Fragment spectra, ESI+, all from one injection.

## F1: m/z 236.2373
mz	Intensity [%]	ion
79.0544	8	C6H7+
81.0701	77	C6H9+
83.0856	8	C6H11+
91.0541	1
93.0700	15	C7H9+
95.0494	1
95.0856	39	C7H11+
97.1013	6	C7H13+
98.0966	8	C6H12N+
100.1121	6	C6H14N+
100.9704	1
107.0856	19	C8H11+
109.1013	29	C8H13+
112.1122	5	C7H14N+
121.1014	15	C9H13+
123.1169	32	C9H15+
135.1169	6	C10H15+
137.1326	4	C10H17+ (loss of C6H13N)
140.1434	11	C9H18N+ (loss of C7H12)
149.1322	2
150.0994	1
163.1482	6	C12H19+ (loss of C4H11N)
177.1639	1
236.2375	100	precursor
ID: Ion C16H30N+, likely [M+H]+ of C16H29N; structure open. Elutes at 9.0 min.

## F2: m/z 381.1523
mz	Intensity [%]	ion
129.0476	1
133.1018	1
145.0430	2
151.0760	1
195.0632	10	C8H12NaO4+
209.0787	10	C9H14NaO4+
243.1401	1
281.0995	8	C12H18NaO6+
295.1149	20	C13H20NaO6+ (loss of C4H6O2)
381.1526	100	precursor
ID: Ion C17H26NaO8+, likely [M+Na]+ of C17H26O8; structure open. Elutes at 9.0 min.
Chance of each structure for C17H26O8 [M+Na]+: 0.15 CC1CCC(=O)OC(C)CC(=O)OC(C)CC(=O)OC(C)CC(=O)O1 (in silico) | 0.05 CCC1CC(=O)OC(C)CC(=O)OC(C)CC(=O)OC(C)CC(=O)O1 (in silico) | 0.80 not listed

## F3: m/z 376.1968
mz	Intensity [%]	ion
83.0494	100	C5H7O+
87.0443	20	C4H7O2+
95.0864	2
101.0600	13	C5H9O2+
119.1350	2
155.0704	81	C8H11O3+
169.0856	34	C9H13O3+
173.0812	16	C8H13O4+
187.0960	3
199.9586	2
241.1077	2
255.1228	9	C13H19O5+
259.1176	11	C12H19O6+
273.1333	10	C13H21O6+
341.1734	3
352.7477	2
356.6907	2
359.1697	16	C17H27O8+ (loss of NH3)
ID: Ion C17H30NO8+, likely [M+NH4]+ of C17H26O8; structure open. Elutes at 9.1 min.
Chance of each structure for C17H26O8 [M+NH4]+: 0.16 CC1CCC(=O)OC(C)CC(=O)OC(C)CC(=O)OC(C)CC(=O)O1 (in silico) | 0.84 not listed

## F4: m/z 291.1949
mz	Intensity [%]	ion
81.0700	3
85.0648	4
95.0491	3
95.0855	5	C7H11+
107.0854	5	C8H11+
111.0802	4	C7H11O+
119.0857	7	C9H11+
133.1013	8	C10H13+
135.1169	3
145.1010	4
147.1169	3
149.0962	7	C10H13O+
157.1013	3
161.1326	3
163.1120	3
171.1171	8	C13H15+
173.1321	5	C13H17+
175.1119	13	C12H15O+
177.0914	7	C11H13O2+
185.1320	3
187.1481	3
189.1275	4
199.1122	4
203.1433	9	C14H19O+ (loss of C4H8O2)
211.1482	7	C16H19+ (loss of C2H8O3)
213.1641	11	C16H21+ (loss of C2H6O3)
215.1433	9	C15H19O+ (loss of C3H8O2)
217.1227	5	C14H17O2+ (loss of C4H10O)
227.1789	4	C17H23+ (loss of CH2O2 + H2O)
229.1589	14	C16H21O+ (loss of C2H6O2)
231.1396	6
231.1745	30	C16H23O+ (loss of C2H4O2)
233.1543	5	C15H21O2+ (loss of C3H6O)
255.1743	16	C18H23O+ (loss of 2 H2O)
273.1848	100	C18H25O2+ (loss of H2O)
291.1948	45	precursor
ID: Ion C18H27O3+, likely [M+H]+ of C18H26O3; structure open. Elutes at 9.1 min.

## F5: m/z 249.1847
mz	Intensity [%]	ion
79.0545	15	C6H7+
81.0701	15	C6H9+
83.0859	4	C6H11+
91.0543	10	C7H7+
93.0700	28	C7H9+
95.0492	3	C6H7O+
95.0856	15	C7H11+
105.0701	9	C8H9+
107.0856	27	C8H11+
109.1013	7	C8H13+
119.0856	10	C9H11+
121.1013	58	C9H13+
131.0858	9	C10H11+
133.1014	14	C10H13+
135.0807	5	C9H11O+
135.1170	46	C10H15+
145.1013	5
147.1169	16	C11H15+
149.0965	10	C10H13O+
149.1327	9	C11H17+
153.0911	5	C9H13O2+ (loss of C7H12)
157.1018	5
161.0967	3	C11H13O+ (loss of C5H12O)
167.1070	7	C10H15O2+ (loss of C6H10)
171.1172	5	C13H15+ (loss of C3H10O2)
175.1120	6	C12H15O+ (loss of C4H10O)
185.1330	3	C14H17+ (loss of C2H8O2)
189.1276	5	C13H17O+ (loss of C3H8O)
189.1640	13	C14H21+ (loss of C2H4O2)
193.1227	5	C12H17O2+ (loss of C4H8)
203.1439	4	C14H19O+ (loss of C2H6O)
203.1796	3	C15H23+ (loss of CH2O2)
207.1381	5	C13H19O2+ (loss of C3H6)
213.1640	17	C16H21+ (loss of 2 H2O)
231.1745	19	C16H23O+ (loss of H2O)
249.1851	100	precursor
ID: Composition C16H25O2+; not identified further. Elutes at 9.2 min.

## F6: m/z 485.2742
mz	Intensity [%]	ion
79.0545	36	C6H7+
81.0701	45	C6H9+
85.0285	9	C4H5O2+
85.0650	10	C5H9O+
91.0543	70	C7H7+
93.0700	49	C7H9+
95.0856	27	C7H11+
105.0700	61	C8H9+
107.0856	36	C8H11+
109.1014	11	C8H13+
117.0700	20	C9H9+
119.0857	53	C9H11+
121.1013	65	C9H13+
129.0699	16	C10H9+
131.0857	57	C10H11+
133.1013	100	C10H13+
135.0804	11	C9H11O+
135.1169	43	C10H15+
143.0856	18	C11H11+
145.1013	47
147.1169	85	C11H15+
149.0963	20	C10H13O+
157.1014	31
159.1171	16	C12H15+
171.1170	54	C13H15+
185.1326	16	C14H17+
187.1484	11	C14H19+
189.1276	11	C13H17O+
189.1638	16	C14H21+
203.1432	9	C14H19O+
203.1797	14	C15H23+
213.1640	85	C16H21+
231.1746	45	C16H23O+
305.2106	11	C19H29O3+
323.2219	20	C19H31O4+
447.3463	11
ID: Composition C25H41O9+; not identified further. Elutes at 9.2 min.

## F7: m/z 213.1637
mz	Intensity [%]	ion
79.0546	1	C6H7+
81.0701	2	C6H9+
83.0858	1	C6H11+
88.0756	1
91.0543	3	C7H7+
93.0700	2	C7H9+
95.0856	3	C7H11+
97.1014	1	C7H13+
105.0700	2	C8H9+
107.0859	1
109.1012	1
117.0700	6	C9H9+ (loss of C7H12)
119.0857	3	C9H11+ (loss of C7H10)
121.1016	1
128.0625	1
129.0482	1
129.0700	6	C10H9+ (loss of C6H12)
131.0857	18	C10H11+ (loss of C6H10)
133.1012	3	C10H13+ (loss of C6H8)
135.1172	1
143.0857	6	C11H11+ (loss of C5H10)
145.0431	1
145.1013	13
147.1169	1	C11H15+ (loss of C5H6)
157.1014	11
159.1170	3	C12H15+ (loss of C4H6)
171.1170	26	C13H15+ (loss of C3H6)
185.1327	7	C14H17+ (loss of C2H4)
195.1320	1
211.1482	1
213.1639	100	precursor
ID: Composition C16H21+; not identified further. Elutes at 9.2 min.

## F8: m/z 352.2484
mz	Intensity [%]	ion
79.0544	11	C6H7+
81.0701	11	C6H9+
91.0543	26	C7H7+
93.0700	13	C7H9+
95.0856	9	C7H11+
97.0649	30	C6H9O+
105.0699	25	C8H9+
107.0856	10	C8H11+
117.0700	22	C9H9+
119.0856	42	C9H11+
129.0699	15	C10H9+
131.0857	24	C10H11+
133.1013	11	C10H13+
141.0700	14	C11H9+
143.0857	22	C11H11+
145.0648	8	C10H9O+
145.1013	58
149.0964	9	C10H13O+
155.0855	11	C12H11+
157.1013	15
159.1170	24	C12H15+
169.1013	53	C13H13+
171.1171	9	C13H15+
183.1169	22	C14H15+
185.0965	13	C13H13O+
185.1327	20	C14H17+
187.1119	61	C13H15O+
197.1325	10
201.1276	13
203.1432	9	C14H19O+
205.1225	100	C13H17O2+
211.1121	11
215.1435	11
229.1225	13
281.1903	12	C20H25O+ (loss of H9NO3)
299.2001	27	C20H27O2+ (loss of 2 H2O + NH3)
ID: Ion C20H34NO4+, likely [M+NH4]+ of C20H30O4; structure open. Elutes at 9.3 min.

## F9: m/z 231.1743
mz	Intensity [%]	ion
79.0544	3	C6H7+
81.0701	5	C6H9+
85.0649	2
91.0543	13	C7H7+
93.0699	4	C7H9+
95.0855	4	C7H11+
97.0649	3	C6H9O+
99.0806	2
105.0699	20	C8H9+
107.0855	3	C8H11+
109.1014	2
111.0804	2
117.0699	6	C9H9+
119.0856	10	C9H11+
121.1013	7	C9H13+
129.0699	4	C10H9+
131.0856	16	C10H11+
133.1012	26	C10H13+ (loss of C6H10O)
135.0806	2
135.1168	4	C10H15+ (loss of C6H8O)
143.0857	4	C11H11+ (loss of C5H12O)
145.1013	14
147.1169	32	C11H15+ (loss of C5H8O)
149.0961	3	C10H13O+ (loss of C6H10)
157.1013	8
159.1172	3	C12H15+ (loss of C4H8O)
171.1169	14	C13H15+ (loss of C3H8O)
173.1326	2
175.1118	2
185.1326	6	C14H17+ (loss of C2H6O)
187.1483	6	C14H19+ (loss of C2H4O)
189.1276	1
203.1441	1
203.1799	3	C15H23+ (loss of CO)
213.1639	56	C16H21+ (loss of H2O)
231.1745	100	precursor
ID: Composition C16H23O+; not identified further. Elutes at 9.3 min.

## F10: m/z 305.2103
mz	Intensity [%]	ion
79.0544	34	C6H7+
81.0700	31	C6H9+
91.0543	36	C7H7+
93.0700	38	C7H9+
95.0856	24	C7H11+
105.0700	78	C8H9+
107.0855	28	C8H11+
109.0648	15	C7H9O+
109.1012	20	C8H13+
117.0698	14	C9H9+
119.0857	32	C9H11+
121.1013	35	C9H13+
123.0804	6	C8H11O+
131.0858	28	C10H11+
133.1012	40	C10H13+
135.0809	7	C9H11O+
135.1165	22	C10H15+
143.0854	13	C11H11+
145.1015	29
147.1169	40	C11H15+
149.0962	13	C10H13O+
157.1014	28
159.1168	19	C12H15+
171.1167	22	C13H15+
173.1324	6	C13H17+
185.1323	10	C14H17+
189.1628	9
213.1639	43	C16H21+ (loss of C3H8O3)
227.1436	7	C16H19O+ (loss of C3H10O2)
231.1745	10	C16H23O+ (loss of C3H6O2)
241.1592	13	C17H21O+ (loss of C2H8O2)
245.1546	16	C16H21O2+ (loss of C3H8O)
259.1692	6	C17H23O2+ (loss of C2H6O)
287.1634	25
287.1967	8
305.2107	100	precursor
ID: Composition C19H29O3+; not identified further. Elutes at 9.3 min.

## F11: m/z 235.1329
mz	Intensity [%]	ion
79.0545	10	C6H7+
81.0701	33	C6H9+
91.0544	3
93.0700	7	C7H9+
95.0493	4
95.0857	3
103.0540	1
105.0701	3
107.0492	53	C7H7O+
107.0856	6	C8H11+
113.0234	5	C5H5O3+
117.0703	2
119.0857	3
121.0286	1
121.0647	12	C8H9O+
121.1012	6	C9H13+
123.0441	36	C7H7O2+
123.0805	2
123.1169	2
133.1012	3
135.0443	4
137.0599	3
145.1012	3
147.1171	1
149.0598	100	C9H9O2+ (loss of C5H10O)
149.0961	25	C10H13O+ (loss of C4H6O2)
161.0963	3
163.0756	2
163.1114	6	C11H15O+ (loss of C3H4O2)
165.1275	3
175.1117	3
189.1279	3
191.1067	42	C12H15O2+ (loss of C2H4O)
217.1227	3
217.1585	1
235.1324	21	precursor
ID: Composition C14H19O3+; not identified further. Elutes at 9.3 min.

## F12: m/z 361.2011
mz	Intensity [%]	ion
81.0701	4	C6H9+
109.0650	4	C7H9O+
119.0856	3	C9H11+
123.0804	4	C8H11O+
127.0391	10	C6H7O3+
133.1012	3	C10H13+
137.0962	14	C9H13O+
149.0595	3	C9H9O2+
149.0962	3	C10H13O+
151.0755	11	C9H11O2+
153.0550	4	C8H9O3+
157.1014	4
159.1169	5	C12H15+
161.0963	3	C11H13O+
175.1117	3	C12H15O+
181.0863	11	C10H13O3+
189.1274	6	C13H17O+
199.1117	3	C14H15O+
203.1064	3	C13H15O2+
207.1382	11	C13H19O2+
217.1229	3	C14H17O2+
227.1076	4	C15H15O2+
245.1174	4	C15H17O3+
255.1008	3
259.1328	6	C16H19O3+
269.1538	6	C18H21O2+ (loss of C3H8O3)
273.1111	3
283.1693	3	C19H23O2+ (loss of C2H6O3)
287.1274	3	C17H19O4+ (loss of C4H10O)
301.1791	3	C19H25O3+ (loss of C2H4O2)
305.1393	3	C17H21O5+ (loss of C4H8)
315.1958	3	C20H27O3+ (loss of CH2O2)
317.2121	3	C20H29O3+ (loss of CO2)
325.1814	3
343.1909	7	C21H27O4+ (loss of H2O)
361.2011	100	precursor
ID: Composition C21H29O5+; not identified further. Elutes at 9.4 min.

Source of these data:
Source given for the study: environmental samples
Acquired on: Q Exactive
Preparation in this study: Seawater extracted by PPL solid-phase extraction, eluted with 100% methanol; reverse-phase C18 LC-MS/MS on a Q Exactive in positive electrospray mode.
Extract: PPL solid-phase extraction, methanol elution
Material: seawater dissolved organic matter
Method: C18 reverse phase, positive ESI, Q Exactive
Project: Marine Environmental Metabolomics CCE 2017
